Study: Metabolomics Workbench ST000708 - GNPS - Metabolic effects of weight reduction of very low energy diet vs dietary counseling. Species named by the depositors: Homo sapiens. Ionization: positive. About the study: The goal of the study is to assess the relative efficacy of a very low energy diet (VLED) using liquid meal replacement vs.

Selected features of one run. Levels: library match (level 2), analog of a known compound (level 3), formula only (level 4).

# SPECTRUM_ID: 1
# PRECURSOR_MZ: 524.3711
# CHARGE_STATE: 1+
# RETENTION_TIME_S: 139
86.0974  4 C5H12N+
104.1072  16 C5H14NO+
124.9997  7 C2H6O4P+
184.0728  52 C5H15NO4P+
258.1101  4 C8H21NO6P+
341.3055  9 C21H41O3+
447.2865  4 C23H44O6P+ (C3H11NO lost)
506.3607  56 C26H53NO6P+ (H2O lost)
522.7054  6
524.3708  100 precursor
$$$$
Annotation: [M+H]+ of LPC 18:0, C26H54NO7P (rule-based lipid annotation).

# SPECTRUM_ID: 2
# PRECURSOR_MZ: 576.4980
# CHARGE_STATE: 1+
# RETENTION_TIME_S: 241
173.1306  3
195.1365  4
279.2317  75 C18H31O2+
375.3243  4
447.3530  8
475.3746  6
523.4481  7 C36H59O2+ (2 H2O + NH3 lost)
541.4616  13 C36H61O3+ (H2O + NH3 lost)
559.4731  100 C36H63O4+ (NH3 lost)
576.5007  82 precursor
$$$$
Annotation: Likely formula C36H62O4 ([M+NH4]+, ion C36H66NO4+). Likely class: Fatty Acyls.

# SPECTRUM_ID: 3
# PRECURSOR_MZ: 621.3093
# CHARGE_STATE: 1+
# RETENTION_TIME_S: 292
223.0516  6
271.2056  4 C19H27O+
279.1140  6
335.1766  6
397.0600  2 C17H19O7P2+
433.1544  2 C19H31O7P2+
453.1232  9 C21H27O7P2+
509.1861  31 C25H35O7P2+
565.2480  22 C29H43O7P2+ (C4H8 lost)
621.3113  100 precursor
$$$$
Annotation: Likely formula C33H50O7P2 ([M+H]+, ion C33H51O7P2+).
Ranked candidates for C33H50O7P2 [M+H]+: 30% CC(C)(C)c1ccc(OP2OCC3(CO2)COP(=O)(Oc2ccc(C(C)(C)C)cc2C(C)(C)C)OC3)c(C(C)(C)C)c1; 4% CC(C)(C)c1ccc(OP2(=O)OCC3(CO2)COP(=O)(c2ccc(C(C)(C)C)cc2C(C)(C)C)OC3)c(C(C)(C)C)c1 (in silico); 66% none of these

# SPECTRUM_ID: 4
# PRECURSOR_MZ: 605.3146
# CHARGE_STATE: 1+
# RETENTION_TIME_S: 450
215.1423  2 C15H19O+
223.0514  4
271.2055  5 C19H27O+
279.1150  13
297.1266  2
335.1786  10 C19H28O3P+
343.0869  2
493.1939  2
549.2542  3
605.3164  100 precursor
$$$$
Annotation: Putatively Bis (2,4-di-tert-butylphenyl) pentaerythritol diphosphite (C33H50O6P2, [M+H]+): CC(C)(C)c1ccc(OP2OCC3(CO2)COP(Oc2ccc(C(C)(C)C)cc2C(C)(C)C)OC3)c(C(C)(C)C)c1

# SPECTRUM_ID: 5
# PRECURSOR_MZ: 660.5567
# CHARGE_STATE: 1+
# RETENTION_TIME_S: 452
289.2546  4
311.2561  3
337.2737  24 C21H37O3+
339.2916  8 C21H39O3+
361.2698  5
363.2891  14 C23H39O3+
625.5200  100 C41H69O4+ (H2O + NH3 lost)
643.5277  60 C41H71O5+ (NH3 lost)
660.5524  70 precursor
$$$$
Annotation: [M+NH4]+ of DG 38:5, C41H70O5 (rule-based lipid annotation).

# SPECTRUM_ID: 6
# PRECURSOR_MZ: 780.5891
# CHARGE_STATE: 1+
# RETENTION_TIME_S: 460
294.3162  2 C20H40N+
307.2997  2 C21H39O+
389.3049  30 C25H41O3+
392.2922  13
512.3210  3
551.3315  3
639.5500  4
639.5814  8
762.5930  1
780.5835  100 precursor
$$$$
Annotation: [M+H]+ of C45H82NO7P. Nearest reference: PE O-40:5; the fit is partial.

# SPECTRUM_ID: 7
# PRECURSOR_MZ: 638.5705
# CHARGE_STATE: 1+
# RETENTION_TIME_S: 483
265.2514  3
339.2904  100 C21H39O3+
603.5357  87 C39H71O4+ (H2O + NH3 lost)
621.5467  11 C39H73O5+ (NH3 lost)
638.5732  31 precursor
$$$$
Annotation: [M+NH4]+ of DG 18:1_18:1, C39H72O5 (rule-based lipid annotation). Chain lengths come from the fragments; sn-positions and double-bond positions are open.

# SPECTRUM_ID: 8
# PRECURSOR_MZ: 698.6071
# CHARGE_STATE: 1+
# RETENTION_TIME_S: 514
161.1318  3
277.2160  3
295.2276  10 C18H31O3+
369.3520  100 C27H45+
663.5708  13 C45H75O3+ (H2O + NH3 lost)
698.6092  68 precursor
$$$$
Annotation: Likely formula C45H76O4 ([M+NH4]+, ion C45H80NO4+). Likely class: Steroids and steroid derivatives.

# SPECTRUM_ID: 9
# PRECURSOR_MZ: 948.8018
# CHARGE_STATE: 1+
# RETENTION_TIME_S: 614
575.5084  2
599.5035  3 C39H67O4+
601.5187  14 C39H69O4+
627.5322  3 C41H71O4+
649.5197  13 C43H69O4+
651.5334  14 C43H71O4+
653.5518  2 C43H73O4+
675.5382  2 C45H71O4+
931.7770  14 C61H103O6+ (NH3 lost)
948.8007  100 precursor
$$$$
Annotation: triacylglycerol; TG 58:8; C61H102O6; [M+NH4]+.

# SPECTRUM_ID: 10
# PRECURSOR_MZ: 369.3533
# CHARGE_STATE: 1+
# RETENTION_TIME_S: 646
135.1175  34 C10H15+
147.1173  53 C11H15+
149.1329  22 C11H17+
161.1330  57 C12H17+
175.1486  28 C13H19+
215.1801  21 C16H23+
243.2118  23 C18H27+
259.2428  20 C19H31+
287.2746  17 C21H35+ (C6H10 lost)
369.3528  100 precursor
$$$$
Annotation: Composition C27H45+; not identified further. Likely class: Steroids and steroid derivatives.

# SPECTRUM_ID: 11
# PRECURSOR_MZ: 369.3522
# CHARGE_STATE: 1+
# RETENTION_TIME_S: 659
133.1014  23 C10H13+
135.1171  42 C10H15+
147.1168  61 C11H15+
149.1326  30 C11H17+
161.1324  67 C12H17+
175.1482  36 C13H19+
215.1796  28 C16H23+
243.2111  29 C18H27+
259.2424  25 C19H31+
369.3524  100 precursor
$$$$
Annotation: Composition C27H45+; not identified further.
